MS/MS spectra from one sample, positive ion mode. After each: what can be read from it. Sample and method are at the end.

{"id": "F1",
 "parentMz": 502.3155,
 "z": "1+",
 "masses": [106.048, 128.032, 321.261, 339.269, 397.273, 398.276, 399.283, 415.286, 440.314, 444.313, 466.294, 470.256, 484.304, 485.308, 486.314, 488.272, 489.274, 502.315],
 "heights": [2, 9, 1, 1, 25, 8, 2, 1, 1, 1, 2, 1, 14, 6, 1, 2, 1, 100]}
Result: Ser-DCA, C27H45NO6, [M+Na]+, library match (level 2). SMILES CC(CCC(=O)NC(CO)C(=O)O)C1CCC2C3CCC4CC(O)CCC4(C)C3CC(O)C12C. Retention 5.0 min.
Assigned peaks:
- 128.032 = C3H7NNaO3+
- 440.314 = C26H43NNaO3+
- 484.304 = C27H43NNaO5+
- 502.315 = precursor

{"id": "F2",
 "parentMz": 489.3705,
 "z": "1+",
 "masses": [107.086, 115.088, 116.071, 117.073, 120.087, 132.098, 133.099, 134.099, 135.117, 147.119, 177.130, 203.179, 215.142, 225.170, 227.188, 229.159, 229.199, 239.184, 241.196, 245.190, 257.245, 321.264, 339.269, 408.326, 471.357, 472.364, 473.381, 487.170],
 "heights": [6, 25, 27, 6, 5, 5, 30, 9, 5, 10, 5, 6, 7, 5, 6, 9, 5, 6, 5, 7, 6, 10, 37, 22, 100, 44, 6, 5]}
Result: Ion formula C29H49N2O4+; adduct and structure open. Class: Steroids and steroid derivatives. Retention 4.3 min.
Assigned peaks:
- 107.086 = C8H11+
- 115.088 = C5H11N2O+
- 116.071 = C5H10NO2+
- 133.099 = C5H13N2O2+
- 135.117 = C10H15+
- 147.119 = C11H15+
- 177.130 = C12H17O+
- 203.179 = C15H23+
- 229.159 = C16H21O+
- 241.196 = C18H25+
- 245.190 = C17H25O+
- 257.245 = C16H33O2+
- 408.326 = C28H42NO+
- 471.357 = C29H47N2O3+

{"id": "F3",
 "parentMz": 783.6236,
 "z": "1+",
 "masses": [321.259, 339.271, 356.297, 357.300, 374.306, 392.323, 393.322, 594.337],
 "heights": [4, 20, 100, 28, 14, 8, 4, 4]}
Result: Ion formula C48H83N2O6+; adduct and structure open. Retention 5.4 min.
Assigned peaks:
- 339.271 = C24H35O+
- 356.297 = C24H38NO+
- 374.306 = C24H40NO2+
Candidates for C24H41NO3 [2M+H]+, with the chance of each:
- CC(CCC(N)=O)C1CCC2C3C(O)CC4CC(O)CCC4(C)C3CCC12C (21%)
- CC(CCC(N)=O)C1CCC2C3CC(O)C4CC(O)CCC4(C)C3CCC12C (in silico) (16%)
- none of these (63%)

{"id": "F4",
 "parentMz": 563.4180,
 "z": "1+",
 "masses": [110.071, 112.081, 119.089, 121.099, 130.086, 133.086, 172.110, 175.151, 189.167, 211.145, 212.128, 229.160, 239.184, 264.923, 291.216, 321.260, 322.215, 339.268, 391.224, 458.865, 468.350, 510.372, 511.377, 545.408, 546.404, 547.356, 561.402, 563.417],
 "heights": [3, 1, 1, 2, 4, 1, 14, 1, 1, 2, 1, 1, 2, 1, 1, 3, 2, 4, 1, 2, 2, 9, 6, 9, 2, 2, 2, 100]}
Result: Likely formula C31H54N4O5 ([M+H]+, ion C31H55N4O5+). Class: Steroids and steroid derivatives. Retention 4.5 min.
Assigned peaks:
- 110.071 = C5H8N3+
- 121.099 = C4H13N2O2+
- 130.086 = C6H12NO2+
- 211.145 = C11H19N2O2+
- 212.128 = C11H18NO3+
- 229.160 = C16H21O+
- 322.215 = C17H28N3O3+
- 391.224 = C21H31N2O5+
- 510.372 = C31H48N3O3+
- 545.408 = C31H53N4O4+
- 563.417 = precursor
Candidates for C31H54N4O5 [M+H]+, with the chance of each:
- CC(CCC(=O)NC(CCCCNC(=N)N)C(=O)O)C1CCC2C3CCC4CC(O)CCC4(C)C3CC(O)C12C (in silico) (7%)
- COC(=O)C(CCCNC(=N)N)NC(=O)CCC(C)C1CCC2C3C(O)CC4CC(O)CCC4(C)C3CCC12C (in silico) (5%)
- CC(CCC(=O)NC(CCCCNC(=N)N)C(=O)O)C1CCC2C3C(O)CC4CC(O)CCC4(C)C3CCC12C (in silico) (4%)
- COC(=O)C(CCCNC(=N)N)NC(=O)CCC(C)C1CCC2C3CCC4CC(O)CCC4(C)C3CC(O)C12C (in silico) (3%)
- none of these (81%)

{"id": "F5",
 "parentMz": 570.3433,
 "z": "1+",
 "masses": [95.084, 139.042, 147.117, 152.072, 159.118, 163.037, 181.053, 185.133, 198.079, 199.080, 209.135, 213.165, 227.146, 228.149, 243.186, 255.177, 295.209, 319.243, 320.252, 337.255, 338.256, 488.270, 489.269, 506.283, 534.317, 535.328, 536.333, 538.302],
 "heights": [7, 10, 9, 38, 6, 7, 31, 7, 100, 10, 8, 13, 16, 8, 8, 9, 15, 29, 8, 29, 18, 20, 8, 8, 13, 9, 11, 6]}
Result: Ion formula C33H48NO7+; adduct and structure open. Retention 5.2 min.
Assigned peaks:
- 95.084 = C7H11+
- 147.117 = C11H15+
- 152.072 = C8H10NO2+
- 159.118 = C12H15+
- 185.133 = C14H17+
- 198.079 = C9H12NO4+
- 209.135 = C16H17+
- 213.165 = C16H21+
- 227.146 = C16H19O+
- 255.177 = C18H23O+
- 295.209 = C21H27O+
- 319.243 = C24H31+
- 337.255 = C24H33O+
- 338.256 = C16H36NO6+
- 488.270 = C27H38NO7+
- 489.269 = C31H37O5+

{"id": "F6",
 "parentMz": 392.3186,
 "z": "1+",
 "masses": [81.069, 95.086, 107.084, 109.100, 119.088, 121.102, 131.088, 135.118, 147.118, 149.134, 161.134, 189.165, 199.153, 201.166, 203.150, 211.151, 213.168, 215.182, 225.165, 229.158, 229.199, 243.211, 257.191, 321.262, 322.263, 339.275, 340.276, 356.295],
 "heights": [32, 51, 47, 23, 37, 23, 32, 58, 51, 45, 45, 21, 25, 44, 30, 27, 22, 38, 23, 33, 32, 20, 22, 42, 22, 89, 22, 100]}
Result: Ion formula C24H42NO3+; adduct and structure open. Retention 5.4 min.
Assigned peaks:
- 81.069 = C6H9+
- 95.086 = C7H11+
- 107.084 = C8H11+
- 119.088 = C9H11+
- 121.102 = C9H13+
- 135.118 = C10H15+
- 147.118 = C11H15+
- 149.134 = C11H17+
- 161.134 = C12H17+
- 189.165 = C14H21+
- 201.166 = C15H21+
- 211.151 = C16H19+
- 215.182 = C16H23+
- 243.211 = C18H27+
- 321.262 = C24H33+
- 356.295 = C24H38NO+

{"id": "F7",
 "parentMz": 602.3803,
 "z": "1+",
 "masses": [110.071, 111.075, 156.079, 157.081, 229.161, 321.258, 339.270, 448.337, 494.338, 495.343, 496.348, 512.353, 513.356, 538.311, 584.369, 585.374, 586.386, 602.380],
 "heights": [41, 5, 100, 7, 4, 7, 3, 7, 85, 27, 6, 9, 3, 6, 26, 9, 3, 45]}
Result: Likely formula C33H51N3O7 ([M+H]+, ion C33H52N3O7+). Retention 5.2 min.
Assigned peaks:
- 110.071 = C5H8N3+
- 229.161 = C16H21O+
- 494.338 = C30H44N3O3+
- 512.353 = C30H46N3O4+
- 584.369 = C33H50N3O6+
- 602.380 = precursor

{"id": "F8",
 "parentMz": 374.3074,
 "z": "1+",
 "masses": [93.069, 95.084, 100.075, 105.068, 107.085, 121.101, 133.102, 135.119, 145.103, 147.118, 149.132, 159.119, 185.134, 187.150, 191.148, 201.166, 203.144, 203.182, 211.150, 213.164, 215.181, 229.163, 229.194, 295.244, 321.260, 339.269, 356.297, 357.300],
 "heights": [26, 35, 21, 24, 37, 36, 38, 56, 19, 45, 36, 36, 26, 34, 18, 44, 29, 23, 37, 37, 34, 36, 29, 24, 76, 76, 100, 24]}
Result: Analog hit: glycodeoxycholic acid | CC(CCC(=O)NCC(=O)O)C1CCC2C3CCC4CC(O)CCC4(C)C3CC(O)C12C | [M+H-H2O]+ | delta -58.0055 | -C2H2O2. Ion formula C24H40NO2+. Treat the relationship as a lead only. Retention 5.4 min.
Assigned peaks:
- 100.075 = C5H10NO+
- 107.085 = C8H11+
- 121.101 = C9H13+
- 133.102 = C10H13+
- 135.119 = C10H15+
- 145.103 = C11H13+
- 147.118 = C11H15+
- 149.132 = C11H17+
- 159.119 = C12H15+
- 185.134 = C14H17+
- 187.150 = C14H19+
- 201.166 = C15H21+
- 203.144 = C14H19O+
- 203.182 = C15H23+
- 213.164 = C16H21+
- 215.181 = C16H23+
- 229.194 = C17H25+
- 321.260 = C24H33+
- 339.269 = C24H35O+
- 356.297 = C24H38NO+

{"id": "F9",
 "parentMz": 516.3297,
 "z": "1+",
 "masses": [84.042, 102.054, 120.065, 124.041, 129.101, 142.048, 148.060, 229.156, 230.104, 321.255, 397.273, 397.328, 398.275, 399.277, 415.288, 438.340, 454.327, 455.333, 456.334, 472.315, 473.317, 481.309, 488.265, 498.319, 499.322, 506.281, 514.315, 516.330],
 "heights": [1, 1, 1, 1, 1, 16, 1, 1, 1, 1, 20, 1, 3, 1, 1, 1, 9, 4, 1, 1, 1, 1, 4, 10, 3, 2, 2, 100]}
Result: [M+Na]+ of C28H47NO6. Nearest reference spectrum Thr-DCA, CC(O)C(NC(=O)CCC(C)C1CCC2C3CCC4CC(O)CCC4(C)C3CC(O)C12C)C(=O)O; the fit is partial, so an isomer is as likely. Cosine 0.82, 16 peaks. Retention 5.1 min.
Assigned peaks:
- 120.065 = C4H10NO3+
- 142.048 = C4H9NNaO3+
- 454.327 = C27H45NNaO3+
- 498.319 = C28H45NNaO5+
- 516.330 = precursor

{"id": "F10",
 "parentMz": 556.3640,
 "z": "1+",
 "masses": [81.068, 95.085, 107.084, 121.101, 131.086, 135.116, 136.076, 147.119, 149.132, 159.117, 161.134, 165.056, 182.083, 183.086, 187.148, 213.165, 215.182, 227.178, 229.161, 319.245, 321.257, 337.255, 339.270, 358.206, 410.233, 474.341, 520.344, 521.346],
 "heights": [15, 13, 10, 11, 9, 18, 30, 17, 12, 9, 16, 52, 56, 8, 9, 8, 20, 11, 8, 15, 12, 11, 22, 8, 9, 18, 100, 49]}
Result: C33H49NO6, [M+H]+: Tyr-DCA or an isomer (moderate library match). c1cc(O)ccc1CC(NC(=O)CCC(C)C1CCC2C3CCC4CC(O)CCC4(C)C3CC(O)C12C)C(=O)O Could also be Tyr-HDCA (CC(CCC(=O)NC(Cc1ccc(O)cc1)C(=O)O)C1CCC2C3CC(O)C4CC(O)CCC4(C)C3CCC12C). Retention 5.3 min.
Assigned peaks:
- 95.085 = C7H11+
- 107.084 = C8H11+
- 121.101 = C9H13+
- 135.116 = C10H15+
- 136.076 = C8H10NO+
- 147.119 = C11H15+
- 149.132 = C11H17+
- 159.117 = C12H15+
- 161.134 = C12H17+
- 165.056 = C9H9O3+
- 182.083 = C9H12NO3+
- 187.148 = C14H19+
- 213.165 = C16H21+
- 215.182 = C16H23+
- 227.178 = C17H23+
- 229.161 = C16H21O+
- 321.257 = C24H33+
- 339.270 = C24H35O+
- 520.344 = C33H46NO4+

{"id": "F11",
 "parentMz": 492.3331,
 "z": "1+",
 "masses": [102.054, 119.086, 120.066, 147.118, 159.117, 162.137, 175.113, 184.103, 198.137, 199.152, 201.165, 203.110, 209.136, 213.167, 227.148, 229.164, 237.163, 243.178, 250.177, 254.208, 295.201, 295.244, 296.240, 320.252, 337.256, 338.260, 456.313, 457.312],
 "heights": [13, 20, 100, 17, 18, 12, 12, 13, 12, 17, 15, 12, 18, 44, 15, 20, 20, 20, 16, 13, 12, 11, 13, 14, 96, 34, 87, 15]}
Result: Ion formula C28H46NO6+; adduct and structure open. Retention 5.0 min.
Assigned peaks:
- 102.054 = C4H8NO2+
- 119.086 = C9H11+
- 120.066 = C4H10NO3+
- 147.118 = C11H15+
- 159.117 = C12H15+
- 175.113 = C12H15O+
- 201.165 = C15H21+
- 213.167 = C16H21+
- 237.163 = C18H21+
- 243.178 = C17H23O+
- 295.244 = C22H31+
- 296.240 = C21H30N+
- 337.256 = C17H37O6+
- 456.313 = C28H42NO4+

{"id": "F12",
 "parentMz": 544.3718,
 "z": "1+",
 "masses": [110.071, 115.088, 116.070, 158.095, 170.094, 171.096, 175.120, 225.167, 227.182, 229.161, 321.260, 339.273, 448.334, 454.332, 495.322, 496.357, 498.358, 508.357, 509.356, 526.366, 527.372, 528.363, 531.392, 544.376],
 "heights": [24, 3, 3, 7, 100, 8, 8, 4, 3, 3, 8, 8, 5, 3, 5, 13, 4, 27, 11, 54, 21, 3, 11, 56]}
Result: Likely formula C31H49N3O5 ([M+H]+, ion C31H50N3O5+). Retention 4.5 min.
Assigned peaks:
- 110.071 = C5H8N3+
- 158.095 = C11H12N+
- 170.094 = C7H12N3O2+
- 321.260 = C24H33+
- 339.273 = C24H35O+
- 448.334 = C29H42N3O+
- 495.322 = C30H43N2O4+
- 496.357 = C30H46N3O3+
- 508.357 = C31H46N3O3+
- 526.366 = C31H48N3O4+
- 544.376 = precursor
Candidates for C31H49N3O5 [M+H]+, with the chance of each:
- COC(=O)C(Cc1cnc[nH]1)NC(=O)CCC(C)C1CCC2C3C(O)CC4CC(O)CCC4(C)C3CCC12C (in silico) (8%)
- COC(=O)C(Cc1cnc[nH]1)NC(=O)CCC(C)C1CCC2C3CC(O)C4CC(O)CCC4(C)C3CCC12C (in silico) (8%)
- none of these (84%)

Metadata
MS platform: maXis
Material: synthetic conjugated bile acid mixture (bile acids CA, CDCA, DCA, HDCA, UDCA, muricholic acids with amino acids)
Run type: standard
Method: maXis Q-ToF LC-MS/MS
Study: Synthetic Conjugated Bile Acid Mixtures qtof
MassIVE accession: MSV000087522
